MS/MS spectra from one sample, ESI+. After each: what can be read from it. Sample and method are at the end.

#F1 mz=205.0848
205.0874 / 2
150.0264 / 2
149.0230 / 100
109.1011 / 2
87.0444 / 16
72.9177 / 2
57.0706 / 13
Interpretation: Ion formula C12H13O3+; adduct and structure open. RT 9.5 min.
Fragment ions: 57.0706 = C4H9+; 87.0444 = C4H7O2+; 149.0230 = C8H5O3+; 205.0874 = precursor

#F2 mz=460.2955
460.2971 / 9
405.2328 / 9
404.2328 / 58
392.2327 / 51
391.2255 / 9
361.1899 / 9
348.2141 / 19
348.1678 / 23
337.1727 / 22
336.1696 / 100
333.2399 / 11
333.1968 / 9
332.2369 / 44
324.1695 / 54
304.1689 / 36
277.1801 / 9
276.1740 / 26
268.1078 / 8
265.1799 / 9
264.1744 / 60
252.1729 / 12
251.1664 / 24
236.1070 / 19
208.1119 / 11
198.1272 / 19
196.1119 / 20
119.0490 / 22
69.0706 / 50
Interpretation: Ion C29H38N3O2+, likely [M+H]+ of C29H37N3O2; structure open. RT 9.5 min.
Fragment ions: 69.0706 = C5H9+; 119.0490 = C8H7O+; 196.1119 = C14H14N+; 198.1272 = C14H16N+; 208.1119 = C15H14N+; 236.1070 = C16H14NO+; 251.1664 = C18H21N+•; 264.1744 = C19H22N+; 268.1078 = C15H14N3O2+; 276.1740 = C20H22N+; 304.1689 = C21H22NO+; 324.1695 = C19H22N3O2+; 332.2369 = C24H30N+; 333.1968 = C22H25N2O+; 336.1696 = C20H22N3O2+; 361.1899 = C23H25N2O2+; 392.2327 = C24H30N3O2+; 404.2328 = C25H30N3O2+; 460.2971 = precursor
Ranked candidates for C29H37N3O2 [M+H]+: Cristatin A, C=CC(C)(C)c1[nH]c2c(CC=C(C)C)c(CC=C(C)C)ccc2c1C=C1NC(=O)C(C)NC1=O: 0.14; C=CC(C)(C)c1[nH]c2c(C=CC(=C)C)cc(CC=C(C)C)cc2c1CC1N=C(O)C(C)N=C1O (in silico): 0.10; not listed: 0.76

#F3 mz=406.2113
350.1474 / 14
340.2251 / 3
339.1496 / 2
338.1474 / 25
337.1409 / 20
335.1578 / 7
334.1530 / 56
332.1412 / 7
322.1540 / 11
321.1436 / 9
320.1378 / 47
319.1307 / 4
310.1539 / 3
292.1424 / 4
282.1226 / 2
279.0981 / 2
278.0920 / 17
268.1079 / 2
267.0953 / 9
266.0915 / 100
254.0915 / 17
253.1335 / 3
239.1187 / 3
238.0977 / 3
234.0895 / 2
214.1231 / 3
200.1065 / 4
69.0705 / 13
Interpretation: Ion C24H28N3O3+, likely [M+H]+ of C24H27N3O3; structure open. Class: Indoles and derivatives. RT 9.5 min.
Fragment ions: 69.0705 = C5H9+; 200.1065 = C13H14NO+; 254.0915 = C14H12N3O2+; 266.0915 = C15H12N3O2+; 278.0920 = C16H12N3O2+; 320.1378 = C19H18N3O2+; 322.1540 = C19H20N3O2+; 334.1530 = C20H20N3O2+; 337.1409 = C19H19N3O3+•
Ranked candidates for C24H27N3O3 [M+H]+: C=CC(C)(C)c1[nH]c2ccc(CC3OC3(C)C)cc2c1C=c1[nH]c(=O)c(=C)[nH]c1=O: 0.08; C=CC(C)(C)c1[nH]c2ccc(CC(O)C(=C)C)cc2c1C=c1[nH]c(=O)c(=C)[nH]c1=O (in silico): 0.04; not listed: 0.88

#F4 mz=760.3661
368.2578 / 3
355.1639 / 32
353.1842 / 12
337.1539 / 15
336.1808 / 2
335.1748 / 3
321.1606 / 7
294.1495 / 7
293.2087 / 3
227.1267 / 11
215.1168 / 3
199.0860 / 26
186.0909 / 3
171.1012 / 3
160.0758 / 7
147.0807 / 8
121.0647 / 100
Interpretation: Not annotated. RT 9.5 min.

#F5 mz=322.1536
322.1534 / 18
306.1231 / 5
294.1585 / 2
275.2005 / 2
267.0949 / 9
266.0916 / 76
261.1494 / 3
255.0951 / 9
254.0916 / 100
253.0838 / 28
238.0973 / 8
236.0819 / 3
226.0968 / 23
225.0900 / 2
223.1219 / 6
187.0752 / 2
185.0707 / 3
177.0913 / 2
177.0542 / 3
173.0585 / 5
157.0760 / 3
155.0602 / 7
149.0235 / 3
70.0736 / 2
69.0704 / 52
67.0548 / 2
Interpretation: Ion formula C19H20N3O2+; adduct and structure open. Class: Indoles and derivatives. RT 9.5 min.
Fragment ions: 69.0704 = C5H9+; 155.0602 = C10H7N2+; 223.1219 = C15H15N2+; 226.0968 = C13H12N3O+; 238.0973 = C14H12N3O+; 253.0838 = C14H11N3O2+•; 254.0916 = C14H12N3O2+; 266.0916 = C15H12N3O2+; 306.1231 = C18H16N3O2+; 322.1534 = precursor

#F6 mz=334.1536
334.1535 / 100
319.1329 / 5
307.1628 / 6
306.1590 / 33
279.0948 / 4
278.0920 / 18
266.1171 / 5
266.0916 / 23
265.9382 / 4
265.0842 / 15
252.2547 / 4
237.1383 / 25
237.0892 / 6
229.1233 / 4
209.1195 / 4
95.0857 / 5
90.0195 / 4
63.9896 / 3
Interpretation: Ion formula C20H20N3O2+; adduct and structure open. Possibly formed in the source. RT 9.5 min.
Fragment ions: 95.0857 = C7H11+; 209.1195 = C15H15N+•; 229.1233 = C15H17O2+; 237.0892 = C14H11N3O+•; 237.1383 = C16H17N2+; 265.0842 = C15H11N3O2+•; 266.0916 = C15H12N3O2+; 266.1171 = C17H16NO2+; 278.0920 = C16H12N3O2+; 306.1590 = C19H20N3O+; 319.1329 = C19H17N3O2+•; 334.1535 = precursor

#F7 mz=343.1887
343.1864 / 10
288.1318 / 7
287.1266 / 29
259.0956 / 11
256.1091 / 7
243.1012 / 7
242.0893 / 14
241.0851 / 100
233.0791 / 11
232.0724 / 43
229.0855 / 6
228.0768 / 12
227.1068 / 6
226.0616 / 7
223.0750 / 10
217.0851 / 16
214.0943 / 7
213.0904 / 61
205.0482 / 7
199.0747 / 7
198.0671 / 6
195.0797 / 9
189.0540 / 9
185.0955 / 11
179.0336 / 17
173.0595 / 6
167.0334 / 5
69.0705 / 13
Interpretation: Ion formula C21H27O4+; adduct and structure open. RT 9.5 min.
Fragment ions: 69.0705 = C5H9+; 167.0334 = C8H7O4+; 173.0595 = C11H9O2+; 179.0336 = C9H7O4+; 185.0955 = C13H13O+; 189.0540 = C11H9O3+; 195.0797 = C14H11O+; 199.0747 = C13H11O2+; 205.0482 = C11H9O4+; 213.0904 = C14H13O2+; 217.0851 = C13H13O3+; 227.1068 = C15H15O2+; 228.0768 = C14H12O3+•; 229.0855 = C14H13O3+; 232.0724 = C13H12O4+•; 241.0851 = C15H13O3+; 243.1012 = C15H15O3+; 259.0956 = C15H15O4+; 287.1266 = C17H19O4+; 343.1864 = precursor

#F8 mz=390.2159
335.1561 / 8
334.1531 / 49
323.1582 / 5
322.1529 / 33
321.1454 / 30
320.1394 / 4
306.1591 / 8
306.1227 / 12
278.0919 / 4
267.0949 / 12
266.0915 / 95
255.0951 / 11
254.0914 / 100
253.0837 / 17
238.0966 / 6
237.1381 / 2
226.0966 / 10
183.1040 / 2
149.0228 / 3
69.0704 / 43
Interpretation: Ion C24H28N3O2+, likely [M+H]+ of C24H27N3O2; structure open. Class: Indoles and derivatives. RT 9.5 min.
Fragment ions: 69.0704 = C5H9+; 226.0966 = C13H12N3O+; 238.0966 = C14H12N3O+; 253.0837 = C14H11N3O2+•; 254.0914 = C14H12N3O2+; 266.0915 = C15H12N3O2+; 278.0919 = C16H12N3O2+; 306.1227 = C18H16N3O2+; 306.1591 = C19H20N3O+; 321.1454 = C19H19N3O2+•; 334.1531 = C20H20N3O2+
Ranked candidates for C24H27N3O2 [M+H]+: C=CC(C)(C)c1[nH]c2ccc(CC=C(C)C)cc2c1C=c1nc(O)c(=C)[nH]c1=O: 0.08; C=CC(C)(C)c1[nH]c2c(CC=C(C)C)cccc2c1C=c1nc(O)c(=C)[nH]c1=O: 0.06; C=CC(C)(C)c1[nH]c2cc(CC=C(C)C)ccc2c1C=c1nc(O)c(=C)nc1O: 0.06; not listed: 0.80

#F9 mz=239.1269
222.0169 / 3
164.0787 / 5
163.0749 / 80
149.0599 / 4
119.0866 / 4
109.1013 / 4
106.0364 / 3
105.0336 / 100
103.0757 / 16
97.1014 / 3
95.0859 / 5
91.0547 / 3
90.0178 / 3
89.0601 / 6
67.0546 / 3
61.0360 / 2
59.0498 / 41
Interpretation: Ion C13H19O4+, likely [M+H]+ of C13H18O4; structure open. RT 9.5 min.
Fragment ions: 59.0498 = C3H7O+; 89.0601 = C4H9O2+; 95.0859 = C7H11+; 103.0757 = C5H11O2+; 105.0336 = C7H5O+; 109.1013 = C8H13+; 149.0599 = C9H9O2+; 163.0749 = C10H11O2+
Ranked candidates for C13H18O4 [M+H]+: 2-[2-(2-methoxyethoxy)ethoxy]-1-phenylethanone, COCCOCCOCC(=O)c1ccccc1: 0.14; 1-(2-hydroxypropoxy)propan-2-yl benzoate, CC(O)COCC(C)OC(=O)c1ccccc1: 0.09; not listed: 0.77

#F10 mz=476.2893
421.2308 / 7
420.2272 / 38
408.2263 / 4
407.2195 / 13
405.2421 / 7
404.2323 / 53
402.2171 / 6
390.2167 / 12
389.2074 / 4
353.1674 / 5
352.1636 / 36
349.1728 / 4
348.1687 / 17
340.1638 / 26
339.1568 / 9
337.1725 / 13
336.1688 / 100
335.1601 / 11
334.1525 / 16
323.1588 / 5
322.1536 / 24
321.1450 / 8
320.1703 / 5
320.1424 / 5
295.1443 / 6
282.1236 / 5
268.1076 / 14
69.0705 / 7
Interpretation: Ion C29H38N3O3+, likely [M+H]+ of C29H37N3O3; structure open. RT 9.6 min.
Fragment ions: 69.0705 = C5H9+; 268.1076 = C15H14N3O2+; 282.1236 = C16H16N3O2+; 295.1443 = C18H19N2O2+; 322.1536 = C19H20N3O2+; 336.1688 = C20H22N3O2+; 340.1638 = C19H22N3O3+; 348.1687 = C21H22N3O2+; 352.1636 = C20H22N3O3+; 390.2167 = C24H28N3O2+; 402.2171 = C25H28N3O2+; 404.2323 = C25H30N3O2+; 405.2421 = C27H33O3+; 407.2195 = C24H29N3O3+•; 408.2263 = C24H30N3O3+; 420.2272 = C25H30N3O3+

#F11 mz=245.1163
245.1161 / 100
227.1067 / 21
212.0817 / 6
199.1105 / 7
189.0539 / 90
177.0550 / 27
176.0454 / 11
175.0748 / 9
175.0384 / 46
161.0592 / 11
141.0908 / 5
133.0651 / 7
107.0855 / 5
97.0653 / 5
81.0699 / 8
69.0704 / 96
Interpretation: Ion formula C15H17O3+; adduct and structure open. Possibly formed in the source. RT 9.6 min.
Fragment ions: 69.0704 = C5H9+; 81.0699 = C6H9+; 97.0653 = C6H9O+; 107.0855 = C8H11+; 133.0651 = C9H9O+; 141.0908 = C8H13O2+; 161.0592 = C10H9O2+; 175.0384 = C10H7O3+; 175.0748 = C11H11O2+; 177.0550 = C10H9O3+; 189.0539 = C11H9O3+; 199.1105 = C14H15O+; 227.1067 = C15H15O2+; 245.1161 = precursor

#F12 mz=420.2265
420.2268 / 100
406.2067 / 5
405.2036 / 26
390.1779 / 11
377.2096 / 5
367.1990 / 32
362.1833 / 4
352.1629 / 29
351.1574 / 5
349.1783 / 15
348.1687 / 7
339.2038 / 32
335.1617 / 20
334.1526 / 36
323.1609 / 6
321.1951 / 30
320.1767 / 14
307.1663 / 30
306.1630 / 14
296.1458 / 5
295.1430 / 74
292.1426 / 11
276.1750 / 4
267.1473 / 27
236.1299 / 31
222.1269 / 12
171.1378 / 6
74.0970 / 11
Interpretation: Not annotated. RT 9.6 min.

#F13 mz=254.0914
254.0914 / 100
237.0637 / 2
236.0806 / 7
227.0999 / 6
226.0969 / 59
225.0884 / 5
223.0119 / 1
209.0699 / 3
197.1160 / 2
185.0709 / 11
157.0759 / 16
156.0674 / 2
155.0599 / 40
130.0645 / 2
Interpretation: Ion formula C14H12N3O2+; adduct and structure open. RT 9.6 min.
Fragment ions: 155.0599 = C10H7N2+; 157.0759 = C10H9N2+; 185.0709 = C11H9N2O+; 209.0699 = C13H9N2O+; 226.0969 = C13H12N3O+; 236.0806 = C14H10N3O+; 254.0914 = precursor

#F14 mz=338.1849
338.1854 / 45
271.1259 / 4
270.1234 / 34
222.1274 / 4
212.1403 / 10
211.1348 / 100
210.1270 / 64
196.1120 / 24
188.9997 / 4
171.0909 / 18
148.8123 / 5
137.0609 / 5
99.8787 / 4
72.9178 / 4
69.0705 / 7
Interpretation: Tentative composition C20H24N3O2+. RT 9.6 min.
Fragment ions: 69.0705 = C5H9+; 171.0909 = C11H11N2+; 196.1120 = C14H14N+; 210.1270 = C15H16N+; 211.1348 = C15H17N+•; 270.1234 = C15H16N3O2+; 338.1854 = precursor

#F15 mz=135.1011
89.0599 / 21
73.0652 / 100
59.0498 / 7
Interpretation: Ion formula C6H15O3+; adduct and structure open. Class: Organooxygen compounds. RT 9.6 min.
Fragment ions: 59.0498 = C3H7O+; 73.0652 = C4H9O+; 89.0599 = C4H9O2+

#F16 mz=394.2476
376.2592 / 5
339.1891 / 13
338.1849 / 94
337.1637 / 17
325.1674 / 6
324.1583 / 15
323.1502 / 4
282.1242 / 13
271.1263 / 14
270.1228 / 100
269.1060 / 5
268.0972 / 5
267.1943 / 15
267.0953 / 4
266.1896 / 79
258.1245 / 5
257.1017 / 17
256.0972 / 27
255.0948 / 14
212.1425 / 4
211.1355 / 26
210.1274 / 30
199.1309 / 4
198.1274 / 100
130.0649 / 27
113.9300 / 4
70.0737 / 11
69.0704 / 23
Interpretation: Ion C24H32N3O2+, likely [M+H]+ of C24H31N3O2; structure open. Class: Carboxylic acids and derivatives. RT 9.7 min.
Fragment ions: 69.0704 = C5H9+; 130.0649 = C9H8N+; 198.1274 = C14H16N+; 210.1274 = C15H16N+; 211.1355 = C15H17N+•; 212.1425 = C15H18N+; 258.1245 = C14H16N3O2+; 266.1896 = C19H24N+; 270.1228 = C15H16N3O2+; 282.1242 = C16H16N3O2+; 338.1849 = C20H24N3O2+
Ranked candidates for C24H31N3O2 [M+H]+: tardioxopiperazine A, C=CC(C)(C)c1[nH]c2ccc(CC=C(C)C)cc2c1CC1N=C(O)C(C)N=C1O: 0.24; C=CC(C)(C)c1[nH]c2c(CC=C(C)C)cccc2c1CC1NC(=O)C(C)NC1=O: 0.20; CC(C)=CCC12CC3C(=O)NC(C)C(=O)N3C1(CC=C(C)C)Nc1ccccc12: 0.05; CC(C)=CCN1c2ccccc2C2(CC=C(C)C)CC3C(=O)NC(C)C(=O)N3C12: 0.04; not listed: 0.47

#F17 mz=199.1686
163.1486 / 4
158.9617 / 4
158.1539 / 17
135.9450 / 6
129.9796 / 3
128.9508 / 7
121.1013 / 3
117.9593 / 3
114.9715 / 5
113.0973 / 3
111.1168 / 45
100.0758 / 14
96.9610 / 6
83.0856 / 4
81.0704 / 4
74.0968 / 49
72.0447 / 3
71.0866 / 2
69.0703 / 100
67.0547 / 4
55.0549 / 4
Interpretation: Ion C12H23O2+, likely [M+H]+ of C12H22O2; structure open. RT 9.7 min.
Fragment ions: 55.0549 = C4H7+; 67.0547 = C5H7+; 69.0703 = C5H9+; 111.1168 = C8H15+

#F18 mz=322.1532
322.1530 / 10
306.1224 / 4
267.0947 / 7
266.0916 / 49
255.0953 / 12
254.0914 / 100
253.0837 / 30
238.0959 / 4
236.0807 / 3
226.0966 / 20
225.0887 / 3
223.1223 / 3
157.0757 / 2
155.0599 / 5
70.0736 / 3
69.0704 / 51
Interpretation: Ion formula C19H20N3O2+; adduct and structure open. Class: Indoles and derivatives. RT 9.7 min.
Fragment ions: 69.0704 = C5H9+; 155.0599 = C10H7N2+; 226.0966 = C13H12N3O+; 253.0837 = C14H11N3O2+•; 254.0914 = C14H12N3O2+; 266.0916 = C15H12N3O2+; 306.1224 = C18H16N3O2+; 322.1530 = precursor

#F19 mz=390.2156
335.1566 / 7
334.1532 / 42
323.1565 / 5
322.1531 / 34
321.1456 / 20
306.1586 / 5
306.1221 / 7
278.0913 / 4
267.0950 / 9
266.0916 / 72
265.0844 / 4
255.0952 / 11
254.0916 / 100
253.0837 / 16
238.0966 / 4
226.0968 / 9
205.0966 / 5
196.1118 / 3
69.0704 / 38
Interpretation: Ion C24H28N3O2+, likely [M+H]+ of C24H27N3O2; structure open. Class: Indoles and derivatives. RT 9.7 min.
Fragment ions: 69.0704 = C5H9+; 205.0966 = C11H13N2O2+; 226.0968 = C13H12N3O+; 253.0837 = C14H11N3O2+•; 254.0916 = C14H12N3O2+; 266.0916 = C15H12N3O2+; 278.0913 = C16H12N3O2+; 306.1221 = C18H16N3O2+; 306.1586 = C19H20N3O+; 321.1456 = C19H19N3O2+•; 322.1531 = C19H20N3O2+; 334.1532 = C20H20N3O2+
Ranked candidates for C24H27N3O2 [M+H]+: C=CC(C)(C)c1[nH]c2c(CC=C(C)C)cccc2c1C=c1nc(O)c(=C)[nH]c1=O: 0.12; C=CC(C)(C)c1[nH]c2cc(CC=C(C)C)ccc2c1C=c1nc(O)c(=C)nc1O: 0.10; C=CC(C)(C)c1[nH]c2ccc(CC=C(C)C)cc2c1C=c1nc(O)c(=C)[nH]c1=O: 0.07; not listed: 0.71

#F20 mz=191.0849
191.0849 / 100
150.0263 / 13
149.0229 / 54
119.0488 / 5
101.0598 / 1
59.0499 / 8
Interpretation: Not annotated. RT 9.7 min.

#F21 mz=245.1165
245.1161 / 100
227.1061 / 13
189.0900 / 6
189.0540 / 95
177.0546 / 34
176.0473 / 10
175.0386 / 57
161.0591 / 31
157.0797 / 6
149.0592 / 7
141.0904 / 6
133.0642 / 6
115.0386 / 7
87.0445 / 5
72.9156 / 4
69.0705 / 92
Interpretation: Ion formula C15H17O3+; adduct and structure open. RT 9.7 min.
Fragment ions: 69.0705 = C5H9+; 87.0445 = C4H7O2+; 115.0386 = C5H7O3+; 133.0642 = C9H9O+; 141.0904 = C8H13O2+; 149.0592 = C9H9O2+; 161.0591 = C10H9O2+; 175.0386 = C10H7O3+; 176.0473 = C10H8O3+•; 177.0546 = C10H9O3+; 189.0540 = C11H9O3+; 189.0900 = C12H13O2+; 227.1061 = C15H15O2+; 245.1161 = precursor

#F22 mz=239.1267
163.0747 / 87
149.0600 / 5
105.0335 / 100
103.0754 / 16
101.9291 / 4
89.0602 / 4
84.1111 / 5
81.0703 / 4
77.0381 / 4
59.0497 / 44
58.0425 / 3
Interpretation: Ion C13H19O4+, likely [M+H]+ of C13H18O4; structure open. RT 9.7 min.
Fragment ions: 59.0497 = C3H7O+; 81.0703 = C6H9+; 89.0602 = C4H9O2+; 103.0754 = C5H11O2+; 105.0335 = C7H5O+; 149.0600 = C9H9O2+; 163.0747 = C10H11O2+
Ranked candidates for C13H18O4 [M+H]+: 2-[2-(2-methoxyethoxy)ethoxy]-1-phenylethanone, COCCOCCOCC(=O)c1ccccc1: 0.14; 1-(2-hydroxypropoxy)propan-2-yl benzoate, CC(O)COCC(C)OC(=O)c1ccccc1: 0.09; not listed: 0.77

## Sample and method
The study covers: Bacteria, Fungi
Acquired on: Q Exactive Plus
Study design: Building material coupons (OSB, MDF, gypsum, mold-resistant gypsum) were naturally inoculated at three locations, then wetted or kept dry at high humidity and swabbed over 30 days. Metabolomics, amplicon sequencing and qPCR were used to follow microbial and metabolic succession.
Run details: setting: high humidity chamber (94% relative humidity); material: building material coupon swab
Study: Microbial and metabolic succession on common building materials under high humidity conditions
Tags: metabolomics, built environment
MassIVE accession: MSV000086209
